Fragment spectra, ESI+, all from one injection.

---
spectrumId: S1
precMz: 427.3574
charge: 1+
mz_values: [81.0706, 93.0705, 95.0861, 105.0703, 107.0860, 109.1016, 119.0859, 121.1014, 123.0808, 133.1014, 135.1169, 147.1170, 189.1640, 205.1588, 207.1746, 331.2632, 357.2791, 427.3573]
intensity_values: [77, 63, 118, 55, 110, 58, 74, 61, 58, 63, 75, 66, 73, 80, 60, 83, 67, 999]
assignment: ["C6H9+", "C7H9+", "C7H11+", "C8H9+", "C8H11+", "C8H13+", "C9H11+", "C9H13+", "C8H11O+", "C10H13+", "C10H15+", "C11H15+", "C14H21+", "C14H21O+", "C14H23O+", null, null, "precursor"]
Assignment: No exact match. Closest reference: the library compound, CC(=CCCC(C)C1CCC2(C)C3=CCC4C(C)(C)C(=O)CCC4(C)C3CCC12C)C(=O)O ([M+H]+ 455.3520), shifted by -27.9949 (-CO). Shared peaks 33, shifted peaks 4. Ion C29H47O2+, neutral C29H46O2. The link is tentative. CE 27.5.

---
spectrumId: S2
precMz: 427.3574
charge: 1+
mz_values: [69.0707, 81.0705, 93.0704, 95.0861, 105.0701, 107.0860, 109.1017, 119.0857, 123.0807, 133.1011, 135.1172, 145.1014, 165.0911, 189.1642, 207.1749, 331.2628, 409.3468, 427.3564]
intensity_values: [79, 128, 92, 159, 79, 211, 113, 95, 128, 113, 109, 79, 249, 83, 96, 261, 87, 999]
assignment: ["C5H9+", "C6H9+", "C7H9+", "C7H11+", "C8H9+", "C8H11+", "C8H13+", "C9H11+", "C8H11O+", "C10H13+", "C10H15+", "C11H13+", "C10H13O2+", "C14H21+", "C14H23O+", "C22H35O2+ loss of C7H12", "C29H45O+ loss of H2O", "precursor"]
Assignment: C29H47O2+; most likely C29H46O2 as [M+H]+. No structure assigned. CE 27.5.

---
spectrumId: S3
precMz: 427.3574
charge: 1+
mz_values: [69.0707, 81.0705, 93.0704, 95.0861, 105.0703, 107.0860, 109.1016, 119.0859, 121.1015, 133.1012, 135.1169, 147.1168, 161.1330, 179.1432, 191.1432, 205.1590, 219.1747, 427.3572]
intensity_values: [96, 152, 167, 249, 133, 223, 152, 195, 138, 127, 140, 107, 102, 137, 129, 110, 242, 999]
assignment: ["C5H9+", "C6H9+", "C7H9+", "C7H11+", "C8H9+", "C8H11+", "C8H13+", "C9H11+", "C9H13+", "C10H13+", "C10H15+", "C11H15+", "C12H17+", "C12H19O+", "C13H19O+", "C14H21O+", "C15H23O+", "precursor"]
Assignment: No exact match. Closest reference: 17(21)-Hopen-6-one, CC(C)C1=C2CCC3(C)C(CCC4C5(C)CCCC(C)(C)C5C(=O)CC43C)C2(C)CC1 ([M+H]+ 425.3778), shifted by +1.9793 (+O -CH2). (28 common, 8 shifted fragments) So [M+H]+ of C29H46O2. Treat the relationship as a lead only. CE 27.5.

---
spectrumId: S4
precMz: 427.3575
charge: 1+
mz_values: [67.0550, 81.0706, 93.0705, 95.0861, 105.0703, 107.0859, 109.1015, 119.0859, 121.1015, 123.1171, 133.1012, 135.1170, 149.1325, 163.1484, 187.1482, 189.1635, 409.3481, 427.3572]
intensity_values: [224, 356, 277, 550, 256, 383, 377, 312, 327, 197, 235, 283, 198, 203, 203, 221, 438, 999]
assignment: ["C5H7+", "C6H9+", "C7H9+", "C7H11+", "C8H9+", "C8H11+", "C8H13+", "C9H11+", "C9H13+", "C9H15+", "C10H13+", "C10H15+", "C11H17+", "C12H19+", "C14H19+", "C14H21+", "C29H45O+ loss of H2O", "precursor"]
Assignment: Level 3: related to the [M+H-2H2O]+ ion of Protopanaxatriol, CC(C)=CCCC(C)(O)C1CCC2(C)C1C(O)CC1C3(C)CCC(O)C(C)(C)C3C(O)CC12C, with -CH2 (-14.0157 Da). (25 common, 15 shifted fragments) That gives C29H47O2+. The link is tentative. CE 27.5.

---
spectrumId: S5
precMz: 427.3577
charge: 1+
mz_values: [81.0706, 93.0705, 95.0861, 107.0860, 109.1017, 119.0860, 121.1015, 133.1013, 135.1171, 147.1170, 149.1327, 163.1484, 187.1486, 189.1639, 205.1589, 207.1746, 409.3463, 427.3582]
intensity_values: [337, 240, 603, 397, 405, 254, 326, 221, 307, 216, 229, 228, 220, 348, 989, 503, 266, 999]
assignment: ["C6H9+", "C7H9+", "C7H11+", "C8H11+", "C8H13+", "C9H11+", "C9H13+", "C10H13+", "C10H15+", "C11H15+", "C11H17+", "C12H19+", "C14H19+", "C14H21+", "C14H21O+", "C14H23O+", "C29H45O+ loss of H2O", "precursor"]
Assignment: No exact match. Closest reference: Protopanaxadiol, CC(C)=CCCC(C)(O)C1CCC2(C)C1C(O)CC1C3(C)CCC(O)C(C)(C)C3CCC12C ([M+H-H2O]+ 443.3884), shifted by -16.0313 (-CH4). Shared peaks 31, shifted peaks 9. Ion formula C29H47O2+. CE 27.5.

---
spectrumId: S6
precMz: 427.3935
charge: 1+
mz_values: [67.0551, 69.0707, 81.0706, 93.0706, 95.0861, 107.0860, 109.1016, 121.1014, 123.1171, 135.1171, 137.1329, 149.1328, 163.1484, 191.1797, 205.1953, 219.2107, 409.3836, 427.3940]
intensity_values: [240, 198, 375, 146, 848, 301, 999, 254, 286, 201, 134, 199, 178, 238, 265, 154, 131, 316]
assignment: ["C5H7+", "C5H9+", "C6H9+", "C7H9+", "C7H11+", "C8H11+", "C8H13+", "C9H13+", "C9H15+", "C10H15+", "C10H17+", "C11H17+", "C12H19+", "C14H23+", "C15H25+", "C16H27+", "C30H49+ loss of H2O", "precursor"]
Assignment: C30H51O+; most likely C30H50O as [M+H]+. No structure assigned. CE 27.5.
Ranked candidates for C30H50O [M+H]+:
  Friedelin, CC1C(=O)CCC2C1(C)CCC1C2(C)CCC2(C)C3CC(C)(C)CCC3(C)CCC12C: 48%
  Germanicol, CC1(C)C=C2C3CCC4C5(C)CCC(O)C(C)(C)C5CCC4(C)C3(C)CCC2(C)CC1: 8%
  CC1C(=O)CCC2C1(C)CCC1(C)C3(C)CCC4(C)CCC(C)(C)CC4C3CCC21C: 5%
  CC1CC(C)(C)CC2C1CCC1(C)C3CCC4(C)C(C)C(=O)CCC4C3(C)CCC21C: 3%
  something else: 36%

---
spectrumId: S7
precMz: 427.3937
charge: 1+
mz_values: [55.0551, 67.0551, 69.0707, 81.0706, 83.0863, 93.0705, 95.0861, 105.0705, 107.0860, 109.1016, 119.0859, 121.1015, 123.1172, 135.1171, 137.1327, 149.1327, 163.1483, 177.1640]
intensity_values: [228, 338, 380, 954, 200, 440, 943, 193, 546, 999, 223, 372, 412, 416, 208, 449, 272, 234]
assignment: ["C4H7+", "C5H7+", "C5H9+", "C6H9+", "C6H11+", "C7H9+", "C7H11+", "C8H9+", "C8H11+", "C8H13+", "C9H11+", "C9H13+", "C9H15+", "C10H15+", "C10H17+", "C11H17+", "C12H19+", "C13H21+"]
Assignment: C30H51O+; most likely C30H50O as [M+H]+. No structure assigned. CE 27.5.
Ranked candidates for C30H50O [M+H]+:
  Friedelin, CC1C(=O)CCC2C1(C)CCC1C2(C)CCC2(C)C3CC(C)(C)CCC3(C)CCC12C: 48%
  Germanicol, CC1(C)C=C2C3CCC4C5(C)CCC(O)C(C)(C)C5CCC4(C)C3(C)CCC2(C)CC1: 8%
  CC1C(=O)CCC2C1(C)CCC1(C)C3(C)CCC4(C)CCC(C)(C)CC4C3CCC21C: 5%
  CC1CC(C)(C)CC2C1CCC1(C)C3CCC4(C)C(C)C(=O)CCC4C3(C)CCC21C: 3%
  something else: 36%

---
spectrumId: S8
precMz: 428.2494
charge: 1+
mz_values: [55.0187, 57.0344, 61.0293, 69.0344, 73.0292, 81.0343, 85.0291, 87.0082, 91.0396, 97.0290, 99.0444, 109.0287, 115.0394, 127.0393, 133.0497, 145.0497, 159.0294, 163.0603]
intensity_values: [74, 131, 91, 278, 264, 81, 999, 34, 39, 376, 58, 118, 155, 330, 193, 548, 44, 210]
assignment: ["C3H3O+", "C3H5O+", "C2H5O2+", "C4H5O+", "C3H5O2+", "C5H5O+", "C4H5O2+", null, null, "C5H5O2+", "C5H7O2+", "C6H5O2+", "C5H7O3+", "C6H7O3+", "C5H9O4+", "C6H9O4+", "C6H7O5+", "C6H11O5+"]
Assignment: C18H38NO10+; most likely C18H34O10 as [M+NH4]+. No structure assigned. CE 27.5.
Ranked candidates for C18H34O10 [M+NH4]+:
  CCCCCCCOC1OC(COC2OCC(O)C(O)C2O)C(O)C(O)C1O (in silico): 20%
  something else: 80%

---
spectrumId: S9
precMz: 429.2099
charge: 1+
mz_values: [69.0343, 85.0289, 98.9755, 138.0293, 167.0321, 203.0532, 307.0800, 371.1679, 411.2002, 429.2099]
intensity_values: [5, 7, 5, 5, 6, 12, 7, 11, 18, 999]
assignment: ["C4H5O+", "C4H5O2+", null, null, "C6H8NaO4+", "C6H12NaO6+", null, "C16H28NaO8+ loss of C3H6O", "C19H32NaO8+ loss of H2O", "precursor"]
Assignment: Tentative composition C19H34NaO9+. CE 27.5.

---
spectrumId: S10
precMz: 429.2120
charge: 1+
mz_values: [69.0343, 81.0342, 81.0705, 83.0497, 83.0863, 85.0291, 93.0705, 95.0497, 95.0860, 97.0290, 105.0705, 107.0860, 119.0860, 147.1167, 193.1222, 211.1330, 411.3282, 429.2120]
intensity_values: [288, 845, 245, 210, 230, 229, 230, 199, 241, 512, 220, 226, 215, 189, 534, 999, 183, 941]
assignment: ["C4H5O+", "C5H5O+", "C6H9+", "C5H7O+", "C6H11+", "C4H5O2+", "C7H9+", "C6H7O+", "C7H11+", "C5H5O2+", "C8H9+", "C8H11+", "C9H11+", "C11H15+", "C12H17O2+", "C12H19O3+", null, "precursor"]
Assignment: The ion is C21H33O9+. CE 27.5.

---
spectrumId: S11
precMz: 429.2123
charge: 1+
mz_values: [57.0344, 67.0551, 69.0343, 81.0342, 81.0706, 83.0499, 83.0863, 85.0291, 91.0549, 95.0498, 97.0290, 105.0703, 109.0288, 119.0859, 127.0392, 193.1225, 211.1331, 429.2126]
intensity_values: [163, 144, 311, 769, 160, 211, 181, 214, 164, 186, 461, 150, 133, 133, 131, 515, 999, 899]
assignment: ["C3H5O+", "C5H7+", "C4H5O+", "C5H5O+", "C6H9+", "C5H7O+", "C6H11+", "C4H5O2+", "C7H7+", "C6H7O+", "C5H5O2+", "C8H9+", "C6H5O2+", "C9H11+", "C6H7O3+", "C12H17O2+", "C12H19O3+", "precursor"]
Assignment: The ion is C21H33O9+. CE 27.5.

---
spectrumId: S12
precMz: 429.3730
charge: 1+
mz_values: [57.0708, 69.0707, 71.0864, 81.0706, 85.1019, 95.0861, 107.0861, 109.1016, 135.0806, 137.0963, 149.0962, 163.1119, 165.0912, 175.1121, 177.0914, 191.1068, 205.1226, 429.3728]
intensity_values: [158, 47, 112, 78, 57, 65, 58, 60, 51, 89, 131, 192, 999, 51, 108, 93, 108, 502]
assignment: ["C4H9+", "C5H9+", "C5H11+", "C6H9+", "C6H13+", "C7H11+", "C8H11+", "C8H13+", "C9H11O+", "C9H13O+", "C10H13O+", "C11H15O+", "C10H13O2+", "C12H15O+", "C11H13O2+", "C12H15O2+", "C13H17O2+", "precursor"]
Assignment: The ion is C29H49O2+. Class: Prenol lipids. CE 27.5.
Ranked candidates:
  Cc1c(C)c2c(c(C)c1O)C=CC(C)(CCCC(C)CCCC(C)CCCC(C)C)O2 as [M+H]+: 12%
  Tocopherylquinone, CC1=C(C)C(=O)C(CCC(C)(O)CCCC(C)CCCC(C)CCCC(C)C)=C(C)C1=O as [M+H-H2O]+: 9%
  Cc1c(C)c2c(c(C)c1O)CCC(C)(CCCC(C)CCCC(C)CCCC(C)(C)O)O2 as [M+H-H2O]+: 4%
  13-hydroxy-alpha-tocopherol, Cc1c(C)c2c(c(C)c1O)CCC(C)(CCCC(C)CCCC(C)CCCC(C)CO)O2 as [M+H-H2O]+: 3%
  something else: 72%

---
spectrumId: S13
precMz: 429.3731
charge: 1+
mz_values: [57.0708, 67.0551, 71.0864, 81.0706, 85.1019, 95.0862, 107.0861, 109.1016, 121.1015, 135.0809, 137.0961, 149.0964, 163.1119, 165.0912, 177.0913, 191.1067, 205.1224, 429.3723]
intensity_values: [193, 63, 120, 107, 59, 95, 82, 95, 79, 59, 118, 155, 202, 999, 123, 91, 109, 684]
assignment: ["C4H9+", "C5H7+", "C5H11+", "C6H9+", "C6H13+", "C7H11+", "C8H11+", "C8H13+", "C9H13+", "C9H11O+", "C9H13O+", "C10H13O+", "C11H15O+", "C10H13O2+", "C11H13O2+", "C12H15O2+", "C13H17O2+", "precursor"]
Assignment: The ion is C29H49O2+. CE 27.5.

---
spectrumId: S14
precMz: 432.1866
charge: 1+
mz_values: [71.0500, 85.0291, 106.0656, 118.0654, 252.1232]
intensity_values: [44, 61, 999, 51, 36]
assignment: ["C4H7O+", "C4H5O2+", "C7H8N+", "C8H8N+", null]
Assignment: Tentative composition C19H30NO10+. CE 27.5.

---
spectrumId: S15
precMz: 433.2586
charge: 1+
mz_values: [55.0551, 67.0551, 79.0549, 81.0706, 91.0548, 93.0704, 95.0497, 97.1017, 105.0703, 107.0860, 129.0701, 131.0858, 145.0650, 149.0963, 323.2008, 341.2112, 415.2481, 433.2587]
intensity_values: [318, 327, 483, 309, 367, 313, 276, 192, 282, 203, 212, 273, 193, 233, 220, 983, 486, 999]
assignment: ["C4H7+", "C5H7+", "C6H7+", "C6H9+", "C7H7+", "C7H9+", "C6H7O+", "C7H13+", "C8H9+", "C8H11+", "C10H9+", "C10H11+", "C10H9O+", "C10H13O+", "C22H27O2+", "C22H29O3+ loss of C3H8O3", "C25H35O5+ loss of H2O", "precursor"]
Assignment: The ion is C25H37O6+. CE 27.5.

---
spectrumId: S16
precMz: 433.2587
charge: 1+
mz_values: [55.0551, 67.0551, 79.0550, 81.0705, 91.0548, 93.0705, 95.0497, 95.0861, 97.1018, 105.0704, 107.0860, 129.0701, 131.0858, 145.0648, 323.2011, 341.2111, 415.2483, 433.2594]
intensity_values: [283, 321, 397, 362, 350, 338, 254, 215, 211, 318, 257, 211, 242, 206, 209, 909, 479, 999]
assignment: ["C4H7+", "C5H7+", "C6H7+", "C6H9+", "C7H7+", "C7H9+", "C6H7O+", "C7H11+", "C7H13+", "C8H9+", "C8H11+", "C10H9+", "C10H11+", "C10H9O+", "C22H27O2+", "C22H29O3+ loss of C3H8O3", "C25H35O5+ loss of H2O", "precursor"]
Assignment: The ion is C25H37O6+. CE 27.5.

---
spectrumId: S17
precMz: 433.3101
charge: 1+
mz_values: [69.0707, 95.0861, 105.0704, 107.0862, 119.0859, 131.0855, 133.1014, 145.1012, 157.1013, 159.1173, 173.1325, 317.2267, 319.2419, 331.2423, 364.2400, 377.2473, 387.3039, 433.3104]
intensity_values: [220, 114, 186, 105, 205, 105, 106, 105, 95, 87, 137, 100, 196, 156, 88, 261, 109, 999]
assignment: ["C5H9+", "C7H11+", "C8H9+", "C8H11+", "C9H11+", "C10H11+", "C10H13+", "C11H13+", "C12H13+", "C12H15+", "C13H17+", "C24H29+", "C24H31+", "C25H31+", "C25H32O2+•", "C26H33O2+ loss of C4H8", null, "precursor"]
Assignment: The ion is C30H41O2+. CE 27.5.

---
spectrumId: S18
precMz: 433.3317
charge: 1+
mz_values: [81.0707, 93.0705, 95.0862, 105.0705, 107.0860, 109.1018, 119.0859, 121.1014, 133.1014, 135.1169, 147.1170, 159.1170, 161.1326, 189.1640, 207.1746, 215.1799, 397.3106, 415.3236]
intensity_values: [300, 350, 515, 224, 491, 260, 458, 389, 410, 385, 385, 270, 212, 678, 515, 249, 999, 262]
assignment: ["C6H9+", "C7H9+", "C7H11+", "C8H9+", "C8H11+", "C8H13+", "C9H11+", "C9H13+", "C10H13+", "C10H15+", "C11H15+", "C12H15+", "C12H17+", "C14H21+", "C14H23O+", "C16H23+", "C27H41O2+ loss of 2 H2O", null]
Assignment: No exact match. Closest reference: Deoxycholic acid, CC(CCC(=O)O)C1CCC2C3CCC4CC(O)CCC4(C)C3CC(O)C12C ([M+H-H2O]+ 375.2894), shifted by +58.0419 (+C3H6O). (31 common, 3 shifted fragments) Ion formula C27H45O4+. The scaffold is a hypothesis. CE 27.5.

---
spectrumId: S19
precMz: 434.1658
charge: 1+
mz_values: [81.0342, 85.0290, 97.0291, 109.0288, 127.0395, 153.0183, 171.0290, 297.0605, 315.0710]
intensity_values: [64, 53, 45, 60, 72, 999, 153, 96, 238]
assignment: ["C5H5O+", "C4H5O2+", "C5H5O2+", "C6H5O2+", "C6H7O3+", "C7H5O4+", "C7H7O5+", null, "C13H15O9+"]
Assignment: C18H28NO11+; most likely C18H24O11 as [M+NH4]+. No structure assigned. CE 27.5.

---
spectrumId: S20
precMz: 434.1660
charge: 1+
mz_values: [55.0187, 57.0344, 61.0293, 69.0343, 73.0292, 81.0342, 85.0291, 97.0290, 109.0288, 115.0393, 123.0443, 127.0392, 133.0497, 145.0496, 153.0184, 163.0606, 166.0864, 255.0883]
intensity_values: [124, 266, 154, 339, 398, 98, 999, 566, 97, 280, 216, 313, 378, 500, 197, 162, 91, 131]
assignment: ["C3H3O+", "C3H5O+", "C2H5O2+", "C4H5O+", "C3H5O2+", "C5H5O+", "C4H5O2+", "C5H5O2+", "C6H5O2+", "C5H7O3+", "C7H7O2+", "C6H7O3+", "C5H9O4+", "C6H9O4+", "C7H5O4+", "C6H11O5+", "C9H12NO2+", null]
Assignment: C18H28NO11+; most likely C18H24O11 as [M+NH4]+. No structure assigned. Class: Organooxygen compounds. CE 27.5.
Ranked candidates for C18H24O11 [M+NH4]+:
  O=C(OC1OC(COC2OCC(O)C(O)C2O)C(O)C(O)C1O)c1ccccc1: 49%
  Paeonicluside, O=Cc1ccccc1OC1OC(COC2OCC(O)C(O)C2O)C(O)C(O)C1O: 7%
  something else: 44%

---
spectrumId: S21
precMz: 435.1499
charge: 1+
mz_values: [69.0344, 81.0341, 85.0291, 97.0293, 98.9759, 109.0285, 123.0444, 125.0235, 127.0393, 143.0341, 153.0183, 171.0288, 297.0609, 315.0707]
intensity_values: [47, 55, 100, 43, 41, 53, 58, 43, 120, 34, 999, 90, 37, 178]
assignment: ["C4H5O+", "C5H5O+", "C4H5O2+", "C5H5O2+", null, "C6H5O2+", "C7H7O2+", "C6H5O3+", "C6H7O3+", null, "C7H5O4+", "C7H7O5+", null, "C13H15O9+"]
Assignment: C18H27O12+; most likely C18H26O12 as [M+H]+. No structure assigned. CE 27.5.

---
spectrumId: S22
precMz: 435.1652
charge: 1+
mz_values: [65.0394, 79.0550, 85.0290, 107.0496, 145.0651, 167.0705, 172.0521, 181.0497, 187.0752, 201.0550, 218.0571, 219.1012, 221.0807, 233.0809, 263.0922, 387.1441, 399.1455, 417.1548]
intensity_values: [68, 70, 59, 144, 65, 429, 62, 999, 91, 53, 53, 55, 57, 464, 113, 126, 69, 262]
assignment: ["C5H5+", "C6H7+", "C4H5O2+", "C7H7O+", "C10H9O+", "C9H11O3+", null, "C9H9O4+", "C12H11O2+", "C12H9O3+", null, "C13H15O3+", "C12H13O4+", "C13H13O4+", "C14H15O5+", "C21H23O7+ loss of CH4O2", "C22H23O7+ loss of 2 H2O", "C22H25O8+ loss of H2O"]
Assignment: C22H27O9+; most likely C22H26O9 as [M+H]+. No structure assigned. CE 27.5.
Ranked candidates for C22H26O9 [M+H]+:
  Ciwujiatone, COc1cc(C(=O)C2COC(c3cc(OC)c(O)c(OC)c3)C2CO)cc(OC)c1O: 45%
  something else: 55%

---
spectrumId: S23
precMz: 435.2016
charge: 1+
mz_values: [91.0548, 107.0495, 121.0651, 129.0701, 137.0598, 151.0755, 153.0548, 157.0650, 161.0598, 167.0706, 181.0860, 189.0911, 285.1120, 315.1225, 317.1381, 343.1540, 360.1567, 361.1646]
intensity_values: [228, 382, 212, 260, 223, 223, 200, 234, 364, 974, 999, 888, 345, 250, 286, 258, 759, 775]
assignment: ["C7H7+", "C7H7O+", "C8H9O+", "C10H9+", "C8H9O2+", "C9H11O2+", "C8H9O3+", "C11H9O+", "C10H9O2+", "C9H11O3+", "C10H13O3+", "C12H13O2+", "C17H17O4+", "C18H19O5+", "C18H21O5+", "C20H23O5+ loss of C3H8O3", "C20H24O6+•", "C20H25O6+ loss of C3H6O2"]
Assignment: The ion is C23H31O8+. CE 27.5.

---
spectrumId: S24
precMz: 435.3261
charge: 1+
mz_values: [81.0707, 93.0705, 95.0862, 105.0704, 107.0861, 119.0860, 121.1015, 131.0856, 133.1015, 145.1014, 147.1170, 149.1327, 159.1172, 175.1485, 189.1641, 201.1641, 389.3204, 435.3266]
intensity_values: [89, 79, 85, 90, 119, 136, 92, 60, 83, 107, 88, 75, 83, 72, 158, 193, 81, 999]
assignment: ["C6H9+", "C7H9+", "C7H11+", "C8H9+", "C8H11+", "C9H11+", "C9H13+", "C10H11+", "C10H13+", "C11H13+", "C11H15+", "C11H17+", "C12H15+", "C13H19+", "C14H21+", "C15H21+", "C29H41+ loss of CH2O2", "precursor"]
Assignment: The ion is C30H43O2+. CE 27.5.

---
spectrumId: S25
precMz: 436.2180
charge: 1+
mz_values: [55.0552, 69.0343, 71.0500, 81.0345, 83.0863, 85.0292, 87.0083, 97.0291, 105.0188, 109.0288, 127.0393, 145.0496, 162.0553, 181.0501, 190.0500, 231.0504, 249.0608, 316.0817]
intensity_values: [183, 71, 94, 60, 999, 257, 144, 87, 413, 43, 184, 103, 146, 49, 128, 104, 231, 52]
assignment: ["C4H7+", "C4H5O+", "C4H7O+", "C5H5O+", "C6H11+", "C4H5O2+", "C3H3O3+", "C5H5O2+", "C3H5O4+", "C6H5O2+", "C6H7O3+", "C6H9O4+", "C9H8NO2+", "C9H9O4+", "C10H8NO3+", "C9H11O7+", "C9H13O8+", null]
Assignment: C19H34NO10+; most likely C19H30O10 as [M+NH4]+. No structure assigned. CE 27.5.
Ranked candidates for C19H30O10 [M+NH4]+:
  CC(C)C1=C(OC2OC(COC(=O)CC(=O)O)C(O)C(O)C2O)CC(C)(O)CC1: 15%
  CC(C)C1=CC(OC2OC(COC(=O)CC(=O)O)C(O)C(O)C2O)C(C)(O)CC1: 15%
  something else: 70%

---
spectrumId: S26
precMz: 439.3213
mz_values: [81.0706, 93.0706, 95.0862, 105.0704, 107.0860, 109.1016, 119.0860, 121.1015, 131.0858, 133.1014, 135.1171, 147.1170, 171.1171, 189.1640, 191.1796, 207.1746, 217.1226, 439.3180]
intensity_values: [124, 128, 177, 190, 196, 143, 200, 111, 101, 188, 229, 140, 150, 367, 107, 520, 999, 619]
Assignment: No confident match or formula. CE 27.5.

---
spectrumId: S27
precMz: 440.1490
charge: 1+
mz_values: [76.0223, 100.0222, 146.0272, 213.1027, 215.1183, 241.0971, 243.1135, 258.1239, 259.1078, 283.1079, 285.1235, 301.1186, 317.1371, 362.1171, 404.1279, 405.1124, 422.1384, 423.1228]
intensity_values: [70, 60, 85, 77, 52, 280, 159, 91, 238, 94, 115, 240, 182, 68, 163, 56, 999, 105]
assignment: ["C2H6NS+", "C4H6NS+", "C5H8NO2S+", "C13H13N2O+", "C13H15N2O+", "C14H13N2O2+", "C14H15N2O2+", "C14H16N3O2+", "C14H15N2O3+", "C16H15N2O3+", "C16H17N2O3+", "C16H17N2O4+", "C16H19N3O4+•", "C17H20N3O4S+ loss of C2H6O3", "C19H22N3O5S+ loss of 2 H2O", "C19H21N2O6S+ loss of H2O + NH3", "C19H24N3O6S+ loss of H2O", "C19H23N2O7S+ loss of NH3"]
Assignment: C19H26N3O7S+; most likely C19H25N3O7S as [M+H]+. No structure assigned. CE 27.5.

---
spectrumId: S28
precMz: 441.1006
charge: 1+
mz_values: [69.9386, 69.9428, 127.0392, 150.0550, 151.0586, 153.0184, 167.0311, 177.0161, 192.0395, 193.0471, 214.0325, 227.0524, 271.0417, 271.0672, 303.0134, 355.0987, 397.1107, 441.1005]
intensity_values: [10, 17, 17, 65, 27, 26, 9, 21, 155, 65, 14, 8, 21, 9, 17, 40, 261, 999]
assignment: [null, null, "C6H7O3+", null, null, "C7H5O4+", null, "C7H6NaO4+", "C8H9NaO4+•", "C8H10NaO4+", null, null, null, null, null, null, "C16H22NaO10+ loss of CO2", "precursor"]
Assignment: C17H22NaO12+; most likely C17H22O12 as [M+Na]+. No structure assigned. CE 27.5.
Ranked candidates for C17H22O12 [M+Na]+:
  COc1cc(O)cc(OC)c1OC1OC(COC(=O)CC(=O)O)C(O)C(O)C1O (in silico): 13%
  COc1cc(OC2OC(COC(=O)CC(=O)O)C(O)C(O)C2O)cc(OC)c1O (in silico): 11%
  something else: 76%

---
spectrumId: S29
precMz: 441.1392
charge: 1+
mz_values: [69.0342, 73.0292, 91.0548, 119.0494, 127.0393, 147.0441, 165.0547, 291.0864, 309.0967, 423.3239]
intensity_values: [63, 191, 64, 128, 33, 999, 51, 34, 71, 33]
assignment: ["C4H5O+", "C3H5O2+", "C7H7+", "C8H7O+", null, "C9H7O2+", "C9H9O3+", null, "C15H17O7+", null]
Assignment: The ion is C20H25O11+. CE 27.5.

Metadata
Organism listed for the study: Camellia sinensis
Mass spectrometer: Q Exactive
Project: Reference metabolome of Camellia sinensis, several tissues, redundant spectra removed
